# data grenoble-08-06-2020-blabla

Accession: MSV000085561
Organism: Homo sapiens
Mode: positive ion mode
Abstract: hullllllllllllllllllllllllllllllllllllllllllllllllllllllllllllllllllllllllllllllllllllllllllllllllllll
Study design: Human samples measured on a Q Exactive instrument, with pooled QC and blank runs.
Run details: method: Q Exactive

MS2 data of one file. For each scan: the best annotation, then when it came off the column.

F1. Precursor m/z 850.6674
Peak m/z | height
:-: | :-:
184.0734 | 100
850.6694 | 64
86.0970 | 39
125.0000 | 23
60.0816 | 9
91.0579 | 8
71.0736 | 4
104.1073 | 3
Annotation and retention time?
Level 3: PC O-42:5 | C50H92NO7P | [M+H]+. It comes off at 14.7 min.
Peak assignments: 60.0816: C3H10N+ | 86.0970: C5H12N+ | 125.0000: C2H6O4P+ | 184.0734: C5H15NO4P+ | 850.6694: precursor

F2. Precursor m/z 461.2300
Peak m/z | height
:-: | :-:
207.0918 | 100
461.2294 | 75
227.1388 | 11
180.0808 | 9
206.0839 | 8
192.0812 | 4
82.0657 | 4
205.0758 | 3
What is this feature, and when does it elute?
Ion formula C25H29N6O3+; adduct and structure open. Confidence 0.97. It comes off at 5.5 min.
Peak assignments: 180.0808: C13H10N+ | 192.0812: C14H10N+ | 207.0918: C14H11N2+ | 227.1388: C9H17N5O2+• | 461.2294: precursor

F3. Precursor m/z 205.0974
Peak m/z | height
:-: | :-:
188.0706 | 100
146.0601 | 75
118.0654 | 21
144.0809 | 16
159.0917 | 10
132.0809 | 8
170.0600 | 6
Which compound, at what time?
Ion formula C11H13N2O2+; adduct and structure open. Confidence 1.00. It comes off at 5.0 min.
Peak assignments: 118.0654: C8H8N+ (C3H5NO2 lost) | 132.0809: C9H10N+ (C2H3NO2 lost) | 144.0809: C10H10N+ (CH3NO2 lost) | 146.0601: C9H8NO+ (C2H5NO lost) | 159.0917: C10H11N2+ (CH2O2 lost) | 170.0600: C11H8NO+ (H2O + NH3 lost) | 188.0706: C11H10NO2+ (NH3 lost)

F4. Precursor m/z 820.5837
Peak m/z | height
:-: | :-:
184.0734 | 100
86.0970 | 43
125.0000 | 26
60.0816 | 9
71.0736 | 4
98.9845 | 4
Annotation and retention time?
C47H83NO8P+; most likely C47H82NO8P as [M+H]+. No structure assigned. Confidence 0.98. It comes off at 15.1 min.
Peak assignments: 60.0816: C3H10N+ | 86.0970: C5H12N+ | 125.0000: C2H6O4P+ | 184.0734: C5H15NO4P+

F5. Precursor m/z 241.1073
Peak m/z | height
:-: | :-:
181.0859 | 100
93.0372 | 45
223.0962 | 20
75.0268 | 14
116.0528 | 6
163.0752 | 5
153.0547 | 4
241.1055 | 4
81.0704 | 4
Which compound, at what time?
C12H17O5+; most likely C12H16O5 as [M+H]+. No structure assigned. Confidence 0.96. It comes off at 7.0 min.
Ranked candidates for C12H16O5 [M+H]+: CMPF, CCCc1oc(CCC(=O)O)c(C(=O)O)c1C: 0.30 | something else: 0.70
Peak assignments: 153.0547: C8H9O3+ (C4H8O2 lost) | 163.0752: C10H11O2+ (C2H6O3 lost) | 181.0859: C10H13O3+ (C2H4O2 lost) | 241.1055: precursor

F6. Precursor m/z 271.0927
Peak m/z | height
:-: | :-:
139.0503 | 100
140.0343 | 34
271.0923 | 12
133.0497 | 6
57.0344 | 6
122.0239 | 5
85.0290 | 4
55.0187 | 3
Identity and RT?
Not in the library, but it fragments like 5-Methyluridine (Cc1cn(C2OC(CO)C(O)C2O)c(=O)[nH]c1=O) offset by +12.0000 = +C. That gives C11H14N2O6 ([M+H]+). The link is tentative. It comes off at 4.6 min.
Peak assignments: 55.0187: C3H3O+ | 57.0344: C3H5O+ | 85.0290: C4H5O2+ | 122.0239: C6H4NO2+ | 133.0497: C5H9O4+ | 139.0503: C6H7N2O2+ | 271.0923: precursor

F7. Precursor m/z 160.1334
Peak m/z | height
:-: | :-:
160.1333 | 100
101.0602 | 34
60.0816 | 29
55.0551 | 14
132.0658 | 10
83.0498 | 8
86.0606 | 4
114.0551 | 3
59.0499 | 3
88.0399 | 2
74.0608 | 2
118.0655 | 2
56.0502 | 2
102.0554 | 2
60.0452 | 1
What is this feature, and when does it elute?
Ion formula C8H18NO2+; adduct and structure open. Confidence 1.00. It comes off at 1.2 min.
Peak assignments: 55.0551: C4H7+ | 56.0502: C3H6N+ | 59.0499: C3H7O+ | 60.0816: C3H10N+ | 74.0608: C3H8NO+ (C5H10O lost) | 83.0498: C5H7O+ (C3H11NO lost) | 86.0606: C4H8NO+ (C4H10O lost) | 88.0399: C3H6NO2+ (C5H12 lost) | 101.0602: C5H9O2+ (C3H9N lost) | 102.0554: C4H8NO2+ (C4H10 lost) | 160.1333: precursor

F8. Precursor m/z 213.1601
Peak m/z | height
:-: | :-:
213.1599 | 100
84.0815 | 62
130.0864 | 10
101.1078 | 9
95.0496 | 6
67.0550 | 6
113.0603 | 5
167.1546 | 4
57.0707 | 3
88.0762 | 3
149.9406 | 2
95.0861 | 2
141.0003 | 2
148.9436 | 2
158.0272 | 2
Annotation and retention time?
Ion formula C11H21N2O2+; adduct and structure open. Confidence 0.98. It comes off at 5.2 min.
Peak assignments: 57.0707: C4H9+ | 67.0550: C5H7+ | 84.0815: C5H10N+ | 88.0762: C4H10NO+ | 95.0496: C6H7O+ | 101.1078: C5H13N2+ | 113.0603: C6H9O2+ | 130.0864: C6H12NO2+ (C5H9N lost) | 167.1546: C10H19N2+ (CH2O2 lost) | 213.1599: precursor

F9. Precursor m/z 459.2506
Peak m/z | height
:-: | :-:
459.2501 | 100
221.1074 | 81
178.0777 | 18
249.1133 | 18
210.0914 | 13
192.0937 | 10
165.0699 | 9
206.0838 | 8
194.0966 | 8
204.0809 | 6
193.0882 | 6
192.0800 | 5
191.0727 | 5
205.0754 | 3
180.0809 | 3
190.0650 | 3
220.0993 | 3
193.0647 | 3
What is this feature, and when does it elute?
Ion formula C26H31N6O2+; adduct and structure open. Confidence 0.92. It comes off at 6.6 min.
Peak assignments: 165.0699: C13H9+ | 178.0777: C14H10+• | 190.0650: C14H8N+ | 192.0937: C15H12+• | 194.0966: C14H12N+ | 204.0809: C15H10N+ | 210.0914: C14H12NO+ | 221.1074: C15H13N2+ | 459.2501: precursor

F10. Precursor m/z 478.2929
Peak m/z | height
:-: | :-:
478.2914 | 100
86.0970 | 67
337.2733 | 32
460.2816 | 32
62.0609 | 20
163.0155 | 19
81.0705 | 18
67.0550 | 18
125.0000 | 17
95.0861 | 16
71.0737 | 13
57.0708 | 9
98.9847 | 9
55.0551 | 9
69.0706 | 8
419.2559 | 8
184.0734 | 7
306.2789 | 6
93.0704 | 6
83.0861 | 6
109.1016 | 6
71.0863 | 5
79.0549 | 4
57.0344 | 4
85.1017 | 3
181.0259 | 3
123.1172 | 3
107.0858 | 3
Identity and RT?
The ion is best explained as C23H45NO7P+. It comes off at 10.1 min.
Peak assignments: 55.0551: C4H7+ | 57.0344: C3H5O+ | 57.0708: C4H9+ | 62.0609: C2H8NO+ | 67.0550: C5H7+ | 69.0706: C5H9+ | 71.0863: C5H11+ | 79.0549: C6H7+ | 81.0705: C6H9+ | 83.0861: C6H11+ | 85.1017: C6H13+ | 86.0970: C5H12N+ | 93.0704: C7H9+ | 95.0861: C7H11+ | 98.9847: H4O4P+ | 107.0858: C8H11+ | 109.1016: C8H13+ | 123.1172: C9H15+ | 125.0000: C2H6O4P+ | 163.0155: C5H8O4P+ | 181.0259: C5H10O5P+ | 184.0734: C5H15NO4P+ | 478.2914: precursor

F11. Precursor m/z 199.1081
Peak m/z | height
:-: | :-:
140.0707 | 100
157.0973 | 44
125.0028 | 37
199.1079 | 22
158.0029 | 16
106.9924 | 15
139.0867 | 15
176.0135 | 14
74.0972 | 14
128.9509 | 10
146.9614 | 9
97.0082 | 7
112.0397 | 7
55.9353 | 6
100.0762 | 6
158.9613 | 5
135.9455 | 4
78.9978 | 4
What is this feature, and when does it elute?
C9H15N2O3+; most likely C9H14N2O3 as [M+H]+. No structure assigned. Confidence 0.91. It comes off at 4.8 min.
Peak assignments: 74.0972: C4H12N+ | 100.0762: C5H10NO+ (C4H5NO2 lost) | 112.0397: C5H6NO2+ (C4H9NO lost) | 139.0867: C7H11N2O+ (C2H4O2 lost) | 140.0707: C7H10NO2+ (C2H5NO lost) | 157.0973: C7H13N2O2+ (C2H2O lost) | 199.1079: precursor

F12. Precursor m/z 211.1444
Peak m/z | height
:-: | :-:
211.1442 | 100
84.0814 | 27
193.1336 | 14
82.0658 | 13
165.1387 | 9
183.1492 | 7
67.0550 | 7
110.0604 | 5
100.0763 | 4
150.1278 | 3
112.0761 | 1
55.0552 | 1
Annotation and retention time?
Ion formula C11H19N2O2+; adduct and structure open. Confidence 1.00. It comes off at 4.8 min.
Peak assignments: 67.0550: C5H7+ | 82.0658: C5H8N+ | 84.0814: C5H10N+ | 100.0763: C5H10NO+ | 110.0604: C6H8NO+ | 112.0761: C6H10NO+ (C5H9NO lost) | 150.1278: C10H16N+ (CH3NO2 lost) | 165.1387: C10H17N2+ (CH2O2 lost) | 183.1492: C10H19N2O+ (CO lost) | 193.1336: C11H17N2O+ (H2O lost) | 211.1442: precursor

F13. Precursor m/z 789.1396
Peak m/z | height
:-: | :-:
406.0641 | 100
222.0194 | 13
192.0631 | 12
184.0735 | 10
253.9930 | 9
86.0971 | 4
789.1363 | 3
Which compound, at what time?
Ion formula C32H30F4N6NaO8S2+; adduct and structure open. Confidence 0.95. It comes off at 5.7 min.

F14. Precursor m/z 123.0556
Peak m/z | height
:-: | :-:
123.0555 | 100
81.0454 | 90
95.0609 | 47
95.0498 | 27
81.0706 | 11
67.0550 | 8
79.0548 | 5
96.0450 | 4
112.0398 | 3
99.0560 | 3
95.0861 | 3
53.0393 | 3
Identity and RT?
Ion formula C6H7N2O+; adduct and structure open. Confidence 1.00. It comes off at 1.2 min.
Ranked candidates: imidazole propionate, O=C(O)CCc1c[nH]cn1 as [M+H-H2O]+: 0.30 | 2-Acetylpyrazine, CC(=O)c1cnccn1 as [M+H]+: 0.05 | something else: 0.65
Peak assignments: 67.0550: C5H7+ (CN2O lost) | 81.0454: C4H5N2+ (C2H2O lost) | 95.0609: C5H7N2+ (CO lost) | 96.0450: C5H6NO+ (HCN lost) | 123.0555: precursor

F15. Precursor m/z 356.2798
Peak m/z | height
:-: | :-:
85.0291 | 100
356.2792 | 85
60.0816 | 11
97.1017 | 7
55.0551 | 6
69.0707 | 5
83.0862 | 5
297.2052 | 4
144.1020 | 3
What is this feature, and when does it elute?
Ion formula C20H38NO4+; adduct and structure open. Likely class: Fatty Acyls. Confidence 1.00. It comes off at 7.5 min.
Peak assignments: 55.0551: C4H7+ | 60.0816: C3H10N+ | 69.0707: C5H9+ | 83.0862: C6H11+ | 85.0291: C4H5O2+ | 97.1017: C7H13+ | 356.2792: precursor

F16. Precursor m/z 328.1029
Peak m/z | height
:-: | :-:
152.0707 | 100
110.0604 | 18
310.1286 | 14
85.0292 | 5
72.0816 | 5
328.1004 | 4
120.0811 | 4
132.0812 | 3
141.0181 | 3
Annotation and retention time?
Formula C14H17NO8, ion [M+H]+. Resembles Acetaminophen glucuronide (CC(O)=Nc1ccc(OC2OC(C(=O)O)C(O)C(O)C2O)cc1) but not peak for peak; possibly an isomer. It comes off at 4.8 min.
Peak assignments: 85.0292: C4H5O2+ | 110.0604: C6H8NO+ | 141.0181: C6H5O4+ | 152.0707: C8H10NO2+ | 328.1004: precursor

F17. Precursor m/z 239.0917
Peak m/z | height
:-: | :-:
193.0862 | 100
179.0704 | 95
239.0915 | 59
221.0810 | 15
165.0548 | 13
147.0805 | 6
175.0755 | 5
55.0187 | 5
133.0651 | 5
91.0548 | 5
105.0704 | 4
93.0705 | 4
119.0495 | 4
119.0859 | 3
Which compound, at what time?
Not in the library, but it fragments like 7,8-dihydroxy-3,5,7-trimethyl-8H-isochromen-6-one (CC1=CC2=C(C)C(=O)C(C)(O)C(O)C2=CO1) offset by +15.9949 = +O. So [M+H]+ of C12H14O5. The link is tentative. It comes off at 5.5 min.
Peak assignments: 55.0187: C3H3O+ | 91.0548: C7H7+ | 93.0705: C7H9+ | 105.0704: C8H9+ | 119.0495: C8H7O+ | 119.0859: C9H11+ | 133.0651: C9H9O+ | 147.0805: C10H11O+ (C2H4O4 lost) | 175.0755: C11H11O2+ (CH2O2 + H2O lost) | 179.0704: C10H11O3+ (C2H4O2 lost) | 193.0862: C11H13O3+ (CH2O2 lost) | 221.0810: C12H13O4+ (H2O lost) | 239.0915: precursor

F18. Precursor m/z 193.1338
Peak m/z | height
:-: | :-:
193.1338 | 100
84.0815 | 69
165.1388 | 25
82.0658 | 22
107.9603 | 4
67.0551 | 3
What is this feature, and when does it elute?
Ion formula C11H17N2O+; adduct and structure open. Confidence 0.99. It comes off at 5.1 min.
Ranked candidates for C11H18N2O2 [M+H-H2O]+: 2-methyl-N-(2-oxoazepan-3-yl)but-2-enamide, CC=C(C)C(=O)NC1CCCCNC1=O: 0.17 | something else: 0.83
Peak assignments: 67.0551: C5H7+ | 82.0658: C5H8N+ | 84.0815: C5H10N+ | 165.1388: C10H17N2+ (CO lost) | 193.1338: precursor
